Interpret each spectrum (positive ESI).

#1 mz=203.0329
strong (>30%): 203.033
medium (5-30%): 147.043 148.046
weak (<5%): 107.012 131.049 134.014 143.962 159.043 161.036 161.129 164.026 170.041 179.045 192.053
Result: Likely formula C11H6O4 ([M+H]+, ion C11H7O4+). Class: Coumarins and derivatives. Estimated probability 0.91. Retention 6.7 min.
Possible structures for C11H6O4 [M+H]+ (probability): 0.38 Xanthotoxol, O=c1ccc2cc3ccoc3c(O)c2o1; 0.10 Bergaptol, O=c1ccc2c(O)c3ccoc3cc2o1; 0.08 Heratomol, O=c1ccc2cc(O)c3occc3c2o1; 0.44 something else
Annotated peaks: 203.033: C11H7O4+ precursor; 159.043: C10H7O2+; 147.043: C9H7O2+; 131.049: C9H7O+

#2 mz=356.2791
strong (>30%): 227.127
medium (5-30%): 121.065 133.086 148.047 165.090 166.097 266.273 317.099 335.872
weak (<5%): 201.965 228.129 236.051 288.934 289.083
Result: Ion formula C20H38NO4+; adduct and structure open. Estimated probability 0.96. Retention 7.4 min.
Annotated peaks: 227.127: C12H19O4+; 165.090: C10H13O2+; 121.065: C8H9O+

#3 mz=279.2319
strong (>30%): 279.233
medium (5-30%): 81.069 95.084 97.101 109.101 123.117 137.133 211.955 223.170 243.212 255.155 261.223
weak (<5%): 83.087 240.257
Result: Ion formula C18H31O2+; adduct and structure open. Estimated probability 1.00. Retention 9.0 min.
Annotated peaks: 279.233: C18H31O2+ precursor; 261.223: C18H29O+; 243.212: C18H27+; 223.170: C14H23O2+; 137.133: C10H17+; 123.117: C9H15+; 109.101: C8H13+; 97.101: C7H13+; 81.069: C6H9+

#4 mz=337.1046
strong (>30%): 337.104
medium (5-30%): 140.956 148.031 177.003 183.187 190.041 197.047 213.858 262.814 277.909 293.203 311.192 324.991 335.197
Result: Unknown. Retention 9.7 min.

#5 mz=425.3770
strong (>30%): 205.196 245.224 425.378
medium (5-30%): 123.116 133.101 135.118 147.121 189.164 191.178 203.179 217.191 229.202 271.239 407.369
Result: Ion formula C30H49O+; adduct and structure open. Estimated probability 0.99. Retention 10.9 min.
Annotated peaks: 425.378: C30H49O+ precursor; 407.369: C30H47+; 245.224: C18H29+; 205.196: C15H25+; 203.179: C15H23+; 191.178: C14H23+; 189.164: C14H21+; 135.118: C10H15+; 133.101: C10H13+; 123.116: C9H15+

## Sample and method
Species: Citrus sinensis
MS platform: maXis 4G
Preparation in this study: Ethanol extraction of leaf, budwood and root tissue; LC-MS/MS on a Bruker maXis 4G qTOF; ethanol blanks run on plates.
Extract: ethanol
Health: Survivor
Setting: orchard grove
Material: Leaf
Genotype: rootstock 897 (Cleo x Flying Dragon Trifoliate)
Disease rating: 2
Strain: Ruby Red scion
Study: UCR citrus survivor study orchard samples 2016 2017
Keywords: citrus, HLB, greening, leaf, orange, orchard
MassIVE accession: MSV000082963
